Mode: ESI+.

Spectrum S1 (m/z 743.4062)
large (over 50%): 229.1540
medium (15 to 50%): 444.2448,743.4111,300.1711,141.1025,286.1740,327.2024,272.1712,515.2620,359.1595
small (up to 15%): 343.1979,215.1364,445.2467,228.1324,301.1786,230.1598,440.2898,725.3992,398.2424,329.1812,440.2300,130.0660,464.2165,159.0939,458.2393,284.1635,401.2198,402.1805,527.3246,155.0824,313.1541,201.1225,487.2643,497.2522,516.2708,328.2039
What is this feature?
C37H56FN8O5S+ fits the precursor and fragments; [M+H]+ of C37H55FN8O5S. Structure not assigned. Elutes at 4.3 min.
Assigned peaks: m/z 743.4111 C37H56FN8O5S+ (precursor); m/z 725.3992 C37H54FN8O4S+ loss of H2O; m/z 464.2165 C27H31FN3OS+; m/z 301.1786 C12H22FN6O2+; m/z 286.1740 C14H25FN3S+; m/z 272.1712 C11H22N5O3+; m/z 228.1324 C8H16N6O2+•; m/z 141.1025 C7H13N2O+

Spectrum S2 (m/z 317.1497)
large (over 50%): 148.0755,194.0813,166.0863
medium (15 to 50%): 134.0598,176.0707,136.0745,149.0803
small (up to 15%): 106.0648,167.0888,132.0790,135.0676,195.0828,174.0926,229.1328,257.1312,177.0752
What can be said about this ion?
C17H21N2O4+; most likely C17H20N2O4 as [M+H]+. No structure assigned. Elutes at 4.6 min.
Assigned peaks: m/z 229.1328 C14H17N2O+ loss of C3H4O3; m/z 194.0813 C10H12NO3+; m/z 176.0707 C10H10NO2+; m/z 166.0863 C9H12NO2+; m/z 148.0755 C9H10NO+; m/z 134.0598 C8H8NO+; m/z 106.0648 C7H8N+
Chance of each structure for C17H20N2O4 [M+H]+: Cc1c(C=O)[nH]c(Cc2[nH]c(C=O)c(C)c2CCC(=O)O)c1C (in silico), p=13%; Cc1c(C=O)[nH]c(Cc2[nH]c(C=O)c(CCC(=O)O)c2C)c1C (in silico), p=3%; other, p=84%

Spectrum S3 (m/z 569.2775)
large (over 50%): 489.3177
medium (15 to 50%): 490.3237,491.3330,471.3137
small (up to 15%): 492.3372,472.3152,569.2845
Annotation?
C27H46NaO9S+; most likely C27H46O9S as [M+Na]+. No structure assigned. Likely class: Steroids and steroid derivatives. Elutes at 5.0 min.
Assigned peaks: m/z 489.3177 C27H46NaO6+ loss of SO3

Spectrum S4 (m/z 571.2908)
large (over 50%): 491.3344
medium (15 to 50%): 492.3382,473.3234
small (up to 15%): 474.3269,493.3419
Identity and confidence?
C27H48NaO9S+; most likely C27H48O9S as [M+Na]+. No structure assigned. Likely class: Steroids and steroid derivatives. Elutes at 5.2 min.
Assigned peaks: m/z 491.3344 C27H48NaO6+ loss of SO3; m/z 473.3234 C27H46NaO5+ loss of H2O4S
Chance of each structure for C27H48O9S [M+Na]+: 5beta-scymnol sulfate, CC(CCC(O)C(CO)COS(=O)(=O)O)C1CCC2C3C(O)CC4CC(O)CCC4(C)C3CC(O)C12C, p=30%; other, p=70%

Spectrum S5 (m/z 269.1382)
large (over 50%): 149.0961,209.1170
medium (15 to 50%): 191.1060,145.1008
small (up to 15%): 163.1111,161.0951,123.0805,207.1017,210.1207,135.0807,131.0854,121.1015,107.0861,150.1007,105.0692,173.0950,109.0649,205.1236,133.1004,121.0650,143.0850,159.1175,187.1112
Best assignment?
C14H21O5+; most likely C14H20O5 as [M+H]+. No structure assigned. Elutes at 5.3 min.
Assigned peaks: m/z 209.1170 C12H17O3+ loss of C2H4O2; m/z 207.1017 C12H15O3+ loss of C2H6O2; m/z 191.1060 C12H15O2+ loss of C2H6O3; m/z 163.1111 C11H15O+; m/z 149.0961 C10H13O+; m/z 145.1008 C11H13+; m/z 135.0807 C9H11O+; m/z 131.0854 C10H11+; m/z 123.0805 C8H11O+; m/z 121.1015 C9H13+; m/z 107.0861 C8H11+; m/z 105.0692 C8H9+
Chance of each structure for C14H20O5 [M+H]+: 3,4-dimethyl-5-carboxyethyl-2-furanpentanoic acid, Cc1c(CCCCC(=O)O)oc(CCC(=O)O)c1C, p=38%; CC(=O)C1CCC(C)C2CCC3(C)OOC12C(=O)O3, p=10%; 2-[2-(carboxymethyl)-5-hydroxy-2-adamantyl]acetic acid, O=C(O)CC1(CC(=O)O)C2CC3CC1CC(O)(C3)C2, p=5%; CC1CCC2CC(=O)OC3OC4(C)CCC1C23OO4, p=4%; other, p=43%

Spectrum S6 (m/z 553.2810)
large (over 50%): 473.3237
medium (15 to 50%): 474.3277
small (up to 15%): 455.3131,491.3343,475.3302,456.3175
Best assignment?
C27H46NaO8S+; most likely C27H46O8S as [M+Na]+. No structure assigned. Likely class: Steroids and steroid derivatives. Elutes at 5.3 min.
Assigned peaks: m/z 473.3237 C27H46NaO5+ loss of SO3; m/z 455.3131 C27H44NaO4+ loss of H2O4S

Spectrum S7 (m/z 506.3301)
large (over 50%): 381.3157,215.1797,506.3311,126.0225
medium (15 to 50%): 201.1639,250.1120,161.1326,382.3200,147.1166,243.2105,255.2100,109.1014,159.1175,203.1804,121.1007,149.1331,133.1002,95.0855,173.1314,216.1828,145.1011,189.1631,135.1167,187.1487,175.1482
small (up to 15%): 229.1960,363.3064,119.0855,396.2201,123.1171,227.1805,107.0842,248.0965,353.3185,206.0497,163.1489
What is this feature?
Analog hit: Taurodeoxycholic acid | CC(CCC(=O)NCCS(=O)(=O)O)C1CCC2C3CCC4CC(O)CCC4(C)C3CC(O)C12C | [M+H-2H2O]+ | delta +42.0470 | +C3H6. Ion formula C29H48NO4S+. Treat the relationship as a lead only. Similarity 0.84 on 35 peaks. Elutes at 5.4 min.
Assigned peaks: m/z 506.3311 C29H48NO4S+ (precursor); m/z 381.3157 C27H41O+; m/z 255.2100 C19H27+; m/z 243.2105 C18H27+; m/z 229.1960 C17H25+; m/z 227.1805 C17H23+; m/z 215.1797 C16H23+; m/z 203.1804 C15H23+; m/z 201.1639 C15H21+; m/z 189.1631 C14H21+; m/z 187.1487 C14H19+; m/z 175.1482 C13H19+; m/z 163.1489 C12H19+; m/z 161.1326 C12H17+; m/z 159.1175 C12H15+; m/z 149.1331 C11H17+; m/z 147.1166 C11H15+; m/z 145.1011 C11H13+; m/z 135.1167 C10H15+; m/z 126.0225 C2H8NO3S+; m/z 121.1007 C9H13+; m/z 119.0855 C9H11+; m/z 109.1014 C8H13+

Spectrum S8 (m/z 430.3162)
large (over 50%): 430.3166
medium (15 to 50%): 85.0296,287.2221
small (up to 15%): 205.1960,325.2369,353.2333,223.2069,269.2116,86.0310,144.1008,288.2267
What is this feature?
Level 3: CAR 16:1;O2 | C23H43NO6 | [M+H]+. Elutes at 5.5 min.
Assigned peaks: m/z 430.3166 C23H44NO6+ (precursor); m/z 353.2333 C20H33O5+ loss of C3H11NO; m/z 325.2369 C19H33O4+; m/z 287.2221 C16H31O4+; m/z 269.2116 C16H29O3+; m/z 205.1960 C15H25+

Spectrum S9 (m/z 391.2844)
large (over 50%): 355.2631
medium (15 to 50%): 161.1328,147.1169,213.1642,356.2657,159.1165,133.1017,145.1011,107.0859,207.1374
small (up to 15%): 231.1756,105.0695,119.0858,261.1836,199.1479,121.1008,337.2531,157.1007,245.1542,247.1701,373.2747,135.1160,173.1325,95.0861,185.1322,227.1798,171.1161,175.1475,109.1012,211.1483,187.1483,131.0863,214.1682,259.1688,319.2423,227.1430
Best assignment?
[M+H-H2O]+, C24H40O5, CC(CCC(=O)O)C1CCC2C3C(O)CC4CC(O)CCC4(C)C3CC(O)C12C, cholic acid [level 2]. Elutes at 5.8 min.
Assigned peaks: m/z 373.2747 C24H37O3+ loss of H2O; m/z 355.2631 C24H35O2+ loss of 2 H2O; m/z 337.2531 C24H33O+ loss of 3 H2O; m/z 319.2423 C24H31+ loss of H8O4; m/z 259.1688 C17H23O2+; m/z 247.1701 C16H23O2+; m/z 245.1542 C16H21O2+; m/z 227.1798 C17H23+; m/z 213.1642 C16H21+; m/z 211.1483 C16H19+; m/z 207.1374 C13H19O2+; m/z 199.1479 C15H19+; m/z 187.1483 C14H19+; m/z 185.1322 C14H17+; m/z 175.1475 C13H19+; m/z 173.1325 C13H17+; m/z 171.1161 C13H15+; m/z 161.1328 C12H17+; m/z 159.1165 C12H15+; m/z 157.1007 C12H13+; m/z 147.1169 C11H15+; m/z 145.1011 C11H13+; m/z 135.1160 C10H15+; m/z 133.1017 C10H13+; m/z 131.0863 C10H11+; m/z 121.1008 C9H13+; m/z 119.0858 C9H11+; m/z 109.1012 C8H13+; m/z 107.0859 C8H11+; m/z 105.0695 C8H9+

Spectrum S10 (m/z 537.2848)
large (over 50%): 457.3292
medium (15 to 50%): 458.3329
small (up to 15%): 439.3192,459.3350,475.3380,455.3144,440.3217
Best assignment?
C27H46NaO7S+; most likely C27H46O7S as [M+Na]+. No structure assigned. Elutes at 5.9 min.
Assigned peaks: m/z 457.3292 C27H46NaO4+ loss of SO3; m/z 439.3192 C27H44NaO3+ loss of H2O4S

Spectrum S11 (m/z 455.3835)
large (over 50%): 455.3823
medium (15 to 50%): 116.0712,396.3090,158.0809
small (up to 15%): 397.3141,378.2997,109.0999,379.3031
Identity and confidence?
Ion formula C26H51N2O4+; adduct and structure open. Likely class: Carboxylic acids and derivatives. Elutes at 6.0 min.
Assigned peaks: m/z 455.3823 C26H51N2O4+ (precursor); m/z 378.2997 C23H40NO3+ loss of C3H11NO; m/z 158.0809 C7H12NO3+; m/z 116.0712 C5H10NO2+

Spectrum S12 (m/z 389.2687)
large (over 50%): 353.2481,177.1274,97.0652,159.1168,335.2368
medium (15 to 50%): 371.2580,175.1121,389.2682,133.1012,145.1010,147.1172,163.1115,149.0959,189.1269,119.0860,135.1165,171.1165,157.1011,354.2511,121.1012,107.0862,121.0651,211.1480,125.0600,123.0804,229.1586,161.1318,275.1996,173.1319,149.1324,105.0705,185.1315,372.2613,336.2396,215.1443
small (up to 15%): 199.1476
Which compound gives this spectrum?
Ion formula C24H37O4+; adduct and structure open. Elutes at 6.0 min.
Assigned peaks: m/z 389.2682 C24H37O4+ (precursor); m/z 371.2580 C24H35O3+ loss of H2O; m/z 353.2481 C24H33O2+ loss of 2 H2O; m/z 335.2368 C24H31O+ loss of 3 H2O; m/z 229.1586 C16H21O+; m/z 211.1480 C16H19+; m/z 199.1476 C15H19+; m/z 189.1269 C13H17O+; m/z 177.1274 C12H17O+; m/z 175.1121 C12H15O+; m/z 173.1319 C13H17+; m/z 171.1165 C13H15+; m/z 163.1115 C11H15O+; m/z 161.1318 C12H17+; m/z 159.1168 C12H15+; m/z 157.1011 C12H13+; m/z 149.1324 C11H17+; m/z 149.0959 C10H13O+; m/z 147.1172 C11H15+; m/z 145.1010 C11H13+; m/z 135.1165 C10H15+; m/z 133.1012 C10H13+; m/z 125.0600 C7H9O2+; m/z 123.0804 C8H11O+; m/z 121.1012 C9H13+; m/z 121.0651 C8H9O+; m/z 119.0860 C9H11+; m/z 107.0862 C8H11+; m/z 105.0705 C8H9+; m/z 97.0652 C6H9O+

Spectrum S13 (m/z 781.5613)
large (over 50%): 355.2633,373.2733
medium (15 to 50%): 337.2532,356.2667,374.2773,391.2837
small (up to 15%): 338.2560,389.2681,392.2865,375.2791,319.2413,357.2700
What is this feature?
Ion formula C48H77O8+; adduct and structure open. Elutes at 6.1 min.
Assigned peaks: m/z 391.2837 C24H39O4+; m/z 389.2681 C24H37O4+; m/z 373.2733 C24H37O3+; m/z 355.2633 C24H35O2+; m/z 337.2532 C24H33O+

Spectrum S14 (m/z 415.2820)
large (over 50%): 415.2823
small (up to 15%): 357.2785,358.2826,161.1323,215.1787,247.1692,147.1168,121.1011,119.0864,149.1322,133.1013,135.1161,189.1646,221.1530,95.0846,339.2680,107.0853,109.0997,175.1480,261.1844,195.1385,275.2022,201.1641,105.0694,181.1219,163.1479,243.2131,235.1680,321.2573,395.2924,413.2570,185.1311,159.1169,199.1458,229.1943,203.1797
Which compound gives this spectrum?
Ion formula C24H40NaO4+; adduct and structure open. Likely class: Steroids and steroid derivatives. Possibly formed in the source. Elutes at 6.5 min.
Assigned peaks: m/z 415.2823 C24H40NaO4+ (precursor); m/z 357.2785 C24H37O2+ loss of H3NaO2; m/z 339.2680 C24H35O+ loss of H5NaO3; m/z 321.2573 C24H33+ loss of H7NaO4; m/z 261.1844 C17H25O2+; m/z 247.1692 C16H23O2+; m/z 229.1943 C17H25+; m/z 221.1530 C14H21O2+; m/z 215.1787 C16H23+; m/z 203.1797 C15H23+; m/z 201.1641 C15H21+; m/z 195.1385 C12H19O2+; m/z 189.1646 C14H21+; m/z 181.1219 C11H17O2+; m/z 175.1480 C13H19+; m/z 163.1479 C12H19+; m/z 161.1323 C12H17+; m/z 159.1169 C12H15+; m/z 149.1322 C11H17+; m/z 147.1168 C11H15+; m/z 135.1161 C10H15+; m/z 133.1013 C10H13+; m/z 121.1011 C9H13+; m/z 119.0864 C9H11+; m/z 107.0853 C8H11+; m/z 105.0694 C8H9+; m/z 95.0846 C7H11+

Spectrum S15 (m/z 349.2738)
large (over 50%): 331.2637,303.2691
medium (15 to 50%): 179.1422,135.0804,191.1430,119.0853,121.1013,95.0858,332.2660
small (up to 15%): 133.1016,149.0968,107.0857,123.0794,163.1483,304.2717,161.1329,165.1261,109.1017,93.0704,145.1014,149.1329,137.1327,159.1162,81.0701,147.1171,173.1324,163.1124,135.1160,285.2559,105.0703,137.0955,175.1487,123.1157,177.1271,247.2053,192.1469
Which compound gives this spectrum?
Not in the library, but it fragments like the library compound (CC1=C(CCC(C)CC(=O)O)C2(C)CCCC(C)(C)C2C(=O)C1) offset by +28.0313 = +C2H4. Likely C22H36O3, observed as [M+H]+. Treat the relationship as a lead only. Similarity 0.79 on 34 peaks. Elutes at 6.6 min.
Assigned peaks: m/z 331.2637 C22H35O2+ loss of H2O; m/z 303.2691 C21H35O+ loss of CH2O2; m/z 191.1430 C13H19O+; m/z 179.1422 C12H19O+; m/z 177.1271 C12H17O+; m/z 175.1487 C13H19+; m/z 173.1324 C13H17+; m/z 163.1483 C12H19+; m/z 163.1124 C11H15O+; m/z 161.1329 C12H17+; m/z 159.1162 C12H15+; m/z 149.1329 C11H17+; m/z 149.0968 C10H13O+; m/z 147.1171 C11H15+; m/z 145.1014 C11H13+; m/z 137.1327 C10H17+; m/z 137.0955 C9H13O+; m/z 135.1160 C10H15+; m/z 135.0804 C9H11O+; m/z 133.1016 C10H13+; m/z 121.1013 C9H13+; m/z 119.0853 C9H11+; m/z 109.1017 C8H13+; m/z 107.0857 C8H11+; m/z 105.0703 C8H9+; m/z 95.0858 C7H11+; m/z 93.0704 C7H9+; m/z 81.0701 C6H9+

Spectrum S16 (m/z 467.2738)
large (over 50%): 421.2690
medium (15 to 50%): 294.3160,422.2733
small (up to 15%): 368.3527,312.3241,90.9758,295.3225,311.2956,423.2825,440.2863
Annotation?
No annotation. Elutes at 7.4 min.

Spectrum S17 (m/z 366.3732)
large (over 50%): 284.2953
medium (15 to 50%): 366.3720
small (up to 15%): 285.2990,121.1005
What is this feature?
C24H48NO+; most likely C24H47NO as [M+H]+. No structure assigned. Elutes at 10.0 min.
Assigned peaks: m/z 366.3720 C24H48NO+ (precursor); m/z 284.2953 C18H38NO+ loss of C6H10; m/z 121.1005 C9H13+
Chance of each structure for C24H47NO [M+H]+: N-cyclohexyloctadecanamide, CCCCCCCCCCCCCCCCCC(=O)NC1CCCCC1, p=49%; other, p=51%

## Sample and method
Source: Kyphosus hawaiiensis
MS platform: maXis
Preparation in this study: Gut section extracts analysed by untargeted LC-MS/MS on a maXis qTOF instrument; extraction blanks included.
Setting: farmed
Material: gut (foregut or midgut)
Treatment: Gracilaria diet
Data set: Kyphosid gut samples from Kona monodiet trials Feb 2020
Tags: fish, seaweed, digestion, metabolomics
